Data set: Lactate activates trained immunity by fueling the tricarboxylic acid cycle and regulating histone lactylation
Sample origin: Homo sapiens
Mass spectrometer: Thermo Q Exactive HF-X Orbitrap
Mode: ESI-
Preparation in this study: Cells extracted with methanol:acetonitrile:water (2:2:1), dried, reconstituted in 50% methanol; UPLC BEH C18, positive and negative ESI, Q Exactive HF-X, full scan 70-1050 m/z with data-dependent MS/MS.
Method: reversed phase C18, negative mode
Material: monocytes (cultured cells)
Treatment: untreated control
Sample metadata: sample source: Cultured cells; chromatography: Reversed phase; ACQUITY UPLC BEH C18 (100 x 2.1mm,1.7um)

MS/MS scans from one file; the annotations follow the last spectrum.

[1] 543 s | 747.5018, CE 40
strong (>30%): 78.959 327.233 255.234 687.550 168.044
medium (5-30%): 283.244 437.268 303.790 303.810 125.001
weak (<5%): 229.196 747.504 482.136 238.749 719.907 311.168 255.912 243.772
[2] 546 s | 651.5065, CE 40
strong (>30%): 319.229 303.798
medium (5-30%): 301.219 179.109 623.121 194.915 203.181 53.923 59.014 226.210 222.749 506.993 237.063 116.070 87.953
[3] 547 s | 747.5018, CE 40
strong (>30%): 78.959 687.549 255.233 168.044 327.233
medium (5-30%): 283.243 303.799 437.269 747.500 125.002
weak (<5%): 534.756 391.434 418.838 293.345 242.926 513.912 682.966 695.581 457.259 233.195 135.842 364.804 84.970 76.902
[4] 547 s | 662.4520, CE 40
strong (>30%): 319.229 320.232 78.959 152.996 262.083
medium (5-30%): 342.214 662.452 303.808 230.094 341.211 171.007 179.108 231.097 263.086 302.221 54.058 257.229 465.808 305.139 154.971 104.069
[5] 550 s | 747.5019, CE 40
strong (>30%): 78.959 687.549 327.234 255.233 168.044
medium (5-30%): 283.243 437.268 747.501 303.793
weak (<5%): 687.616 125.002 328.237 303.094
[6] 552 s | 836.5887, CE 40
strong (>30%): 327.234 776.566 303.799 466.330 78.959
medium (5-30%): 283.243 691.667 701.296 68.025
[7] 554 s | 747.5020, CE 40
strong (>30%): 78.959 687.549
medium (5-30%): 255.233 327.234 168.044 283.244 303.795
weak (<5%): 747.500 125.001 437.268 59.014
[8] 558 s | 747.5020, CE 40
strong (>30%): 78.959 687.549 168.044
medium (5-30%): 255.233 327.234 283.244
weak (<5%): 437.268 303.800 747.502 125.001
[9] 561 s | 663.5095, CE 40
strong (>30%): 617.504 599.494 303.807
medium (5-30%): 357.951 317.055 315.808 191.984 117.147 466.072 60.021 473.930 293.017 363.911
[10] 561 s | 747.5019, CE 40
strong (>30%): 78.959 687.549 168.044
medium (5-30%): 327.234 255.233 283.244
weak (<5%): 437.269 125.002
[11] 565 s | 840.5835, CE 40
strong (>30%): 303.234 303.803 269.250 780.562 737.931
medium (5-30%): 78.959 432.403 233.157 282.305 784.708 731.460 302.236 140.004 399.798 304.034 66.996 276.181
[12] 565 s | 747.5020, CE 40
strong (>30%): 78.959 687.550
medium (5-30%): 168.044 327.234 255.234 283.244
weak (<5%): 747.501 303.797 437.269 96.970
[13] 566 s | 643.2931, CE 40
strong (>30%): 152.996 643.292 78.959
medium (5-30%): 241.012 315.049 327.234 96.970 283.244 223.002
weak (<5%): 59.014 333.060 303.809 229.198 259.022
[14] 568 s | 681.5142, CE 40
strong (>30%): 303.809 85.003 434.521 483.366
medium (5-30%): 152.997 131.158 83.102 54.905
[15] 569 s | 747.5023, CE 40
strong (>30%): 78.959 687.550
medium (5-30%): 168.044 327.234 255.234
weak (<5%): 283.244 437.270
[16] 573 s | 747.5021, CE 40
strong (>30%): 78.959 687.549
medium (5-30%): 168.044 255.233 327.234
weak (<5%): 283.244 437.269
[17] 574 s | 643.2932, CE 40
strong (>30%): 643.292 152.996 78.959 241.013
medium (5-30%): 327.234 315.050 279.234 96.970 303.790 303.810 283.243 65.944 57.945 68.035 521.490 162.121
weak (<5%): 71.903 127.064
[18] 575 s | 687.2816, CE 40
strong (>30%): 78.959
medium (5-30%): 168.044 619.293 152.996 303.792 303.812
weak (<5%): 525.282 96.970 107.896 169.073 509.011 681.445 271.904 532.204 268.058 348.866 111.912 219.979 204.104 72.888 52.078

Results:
1 (747.5018): Fragment formulas: 327.233 C22H31O2-, 255.234 C16H31O2-, 78.959 O3P-. C43H72O8P-; most likely C43H73O8P as [M-H]-. No structure assigned.
Ranked candidates for C43H73O8P [M-H]-: CCC=CCC=CCC=CCC=CCC=CCC=CCCC(=O)OC(COC(=O)CCCCCCCCCCCCCCC)COP(=O)(O)OCC, p=22% | CCC=CCC=CCC=CCC=CCC=CCCCC(=O)OC(COC(=O)CCCCCCCC=CCCCCCCCC)COP(=O)(O)OCC, p=7% | CCC=CCC=CCC=CCC=CCC=CCC=CCCC(=O)OC(COC(=O)CCCCCCCCCCCCCCCC)COP(=O)(O)OC, p=6% | CCC=CCC=CCC=CCC=CCC=CCC=CCCC(=O)OCC(COP(=O)(O)OCC)OC(=O)CCCCCCCCCCCCCCC (in silico), p=3% | other, p=62%
2 (651.5065): Not annotated.
3 (747.5018): C43H72O8P-; most likely C43H73O8P as [M-H]-. No structure assigned. Likely class: Glycerophospholipids.
Ranked candidates for C43H73O8P [M-H]-: CCC=CCC=CCC=CCC=CCC=CCC=CCCC(=O)OC(COC(=O)CCCCCCCCCCCCCCC)COP(=O)(O)OCC, p=22% | CCC=CCC=CCC=CCC=CCC=CCCCC(=O)OC(COC(=O)CCCCCCCC=CCCCCCCCC)COP(=O)(O)OCC, p=7% | CCC=CCC=CCC=CCC=CCC=CCC=CCCC(=O)OC(COC(=O)CCCCCCCCCCCCCCCC)COP(=O)(O)OC, p=6% | CCC=CCC=CCC=CCC=CCC=CCC=CCCC(=O)OCC(COP(=O)(O)OCC)OC(=O)CCCCCCCCCCCCCCC (in silico), p=3% | other, p=62%
4 (662.4520): No annotation.
5 (747.5019): C43H72O8P-; most likely C43H73O8P as [M-H]-. No structure assigned. Likely class: Glycerophospholipids.
Ranked candidates for C43H73O8P [M-H]-: CCC=CCC=CCC=CCC=CCC=CCC=CCCC(=O)OC(COC(=O)CCCCCCCCCCCCCCC)COP(=O)(O)OCC, p=22% | CCC=CCC=CCC=CCC=CCC=CCCCC(=O)OC(COC(=O)CCCCCCCC=CCCCCCCCC)COP(=O)(O)OCC, p=7% | CCC=CCC=CCC=CCC=CCC=CCC=CCCC(=O)OC(COC(=O)CCCCCCCCCCCCCCCC)COP(=O)(O)OC, p=6% | CCC=CCC=CCC=CCC=CCC=CCC=CCCC(=O)OCC(COP(=O)(O)OCC)OC(=O)CCCCCCCCCCCCCCC (in silico), p=3% | other, p=62%
6 (836.5887): [M+HCOO]- of PC O-38:6, C46H82NO7P.
7 (747.5020): C43H72O8P-; most likely C43H73O8P as [M-H]-. No structure assigned. Likely class: Glycerophospholipids.
Ranked candidates for C43H73O8P [M-H]-: CCC=CCC=CCC=CCC=CCC=CCC=CCCC(=O)OC(COC(=O)CCCCCCCCCCCCCCC)COP(=O)(O)OCC, p=22% | CCC=CCC=CCC=CCC=CCC=CCCCC(=O)OC(COC(=O)CCCCCCCC=CCCCCCCCC)COP(=O)(O)OCC, p=7% | CCC=CCC=CCC=CCC=CCC=CCC=CCCC(=O)OC(COC(=O)CCCCCCCCCCCCCCCC)COP(=O)(O)OC, p=6% | CCC=CCC=CCC=CCC=CCC=CCC=CCCC(=O)OCC(COP(=O)(O)OCC)OC(=O)CCCCCCCCCCCCCCC (in silico), p=3% | other, p=62%
8 (747.5020): C43H72O8P-; most likely C43H73O8P as [M-H]-. No structure assigned. Likely class: Glycerophospholipids.
Ranked candidates for C43H73O8P [M-H]-: CCC=CCC=CCC=CCC=CCC=CCC=CCCC(=O)OC(COC(=O)CCCCCCCCCCCCCCC)COP(=O)(O)OCC, p=22% | CCC=CCC=CCC=CCC=CCC=CCCCC(=O)OC(COC(=O)CCCCCCCC=CCCCCCCCC)COP(=O)(O)OCC, p=7% | CCC=CCC=CCC=CCC=CCC=CCC=CCCC(=O)OC(COC(=O)CCCCCCCCCCCCCCCC)COP(=O)(O)OC, p=6% | CCC=CCC=CCC=CCC=CCC=CCC=CCCC(=O)OCC(COP(=O)(O)OCC)OC(=O)CCCCCCCCCCCCCCC (in silico), p=3% | other, p=62%
9 (663.5095): Unassigned.
10 (747.5019): C43H72O8P-; most likely C43H73O8P as [M-H]-. No structure assigned. Likely class: Glycerophospholipids.
Ranked candidates for C43H73O8P [M-H]-: CCC=CCC=CCC=CCC=CCC=CCC=CCCC(=O)OC(COC(=O)CCCCCCCCCCCCCCC)COP(=O)(O)OCC, p=22% | CCC=CCC=CCC=CCC=CCC=CCCCC(=O)OC(COC(=O)CCCCCCCC=CCCCCCCCC)COP(=O)(O)OCC, p=7% | CCC=CCC=CCC=CCC=CCC=CCC=CCCC(=O)OC(COC(=O)CCCCCCCCCCCCCCCC)COP(=O)(O)OC, p=6% | CCC=CCC=CCC=CCC=CCC=CCC=CCCC(=O)OCC(COP(=O)(O)OCC)OC(=O)CCCCCCCCCCCCCCC (in silico), p=3% | other, p=62%
11 (840.5835): phosphatidylcholine; PC 17:0_20:4; C45H82NO8P; [M+HCOO]-.
12 (747.5020): Assigned ions: 327.234 C22H31O2-, 283.244 C21H31-, 255.234 C16H31O2-, 78.959 O3P-. C43H72O8P-; most likely C43H73O8P as [M-H]-. No structure assigned.
Ranked candidates for C43H73O8P [M-H]-: CCC=CCC=CCC=CCC=CCC=CCC=CCCC(=O)OC(COC(=O)CCCCCCCCCCCCCCC)COP(=O)(O)OCC, p=22% | CCC=CCC=CCC=CCC=CCC=CCCCC(=O)OC(COC(=O)CCCCCCCC=CCCCCCCCC)COP(=O)(O)OCC, p=7% | CCC=CCC=CCC=CCC=CCC=CCC=CCCC(=O)OC(COC(=O)CCCCCCCCCCCCCCCC)COP(=O)(O)OC, p=6% | CCC=CCC=CCC=CCC=CCC=CCC=CCCC(=O)OCC(COP(=O)(O)OCC)OC(=O)CCCCCCCCCCCCCCC (in silico), p=3% | other, p=62%
13 (643.2931): Lipid: LPI 22:6 (C31H49O12P, [M-H]-). Double-bond position and branching are not determined.
14 (681.5142): Unknown.
15 (747.5023): C43H72O8P-; most likely C43H73O8P as [M-H]-. No structure assigned. Likely class: Glycerophospholipids.
Ranked candidates for C43H73O8P [M-H]-: CCC=CCC=CCC=CCC=CCC=CCC=CCCC(=O)OC(COC(=O)CCCCCCCCCCCCCCC)COP(=O)(O)OCC, p=22% | CCC=CCC=CCC=CCC=CCC=CCCCC(=O)OC(COC(=O)CCCCCCCC=CCCCCCCCC)COP(=O)(O)OCC, p=7% | CCC=CCC=CCC=CCC=CCC=CCC=CCCC(=O)OC(COC(=O)CCCCCCCCCCCCCCCC)COP(=O)(O)OC, p=6% | CCC=CCC=CCC=CCC=CCC=CCC=CCCC(=O)OCC(COP(=O)(O)OCC)OC(=O)CCCCCCCCCCCCCCC (in silico), p=3% | other, p=62%
16 (747.5021): C43H72O8P-; most likely C43H73O8P as [M-H]-. No structure assigned. Likely class: Glycerophospholipids.
Ranked candidates for C43H73O8P [M-H]-: CCC=CCC=CCC=CCC=CCC=CCC=CCCC(=O)OC(COC(=O)CCCCCCCCCCCCCCC)COP(=O)(O)OCC, p=22% | CCC=CCC=CCC=CCC=CCC=CCCCC(=O)OC(COC(=O)CCCCCCCC=CCCCCCCCC)COP(=O)(O)OCC, p=7% | CCC=CCC=CCC=CCC=CCC=CCC=CCCC(=O)OC(COC(=O)CCCCCCCCCCCCCCCC)COP(=O)(O)OC, p=6% | CCC=CCC=CCC=CCC=CCC=CCC=CCCC(=O)OCC(COP(=O)(O)OCC)OC(=O)CCCCCCCCCCCCCCC (in silico), p=3% | other, p=62%
17 (643.2932): Level 3: LPI 22:6 | C31H49O12P | [M-H]-.
18 (687.2816): Not annotated.
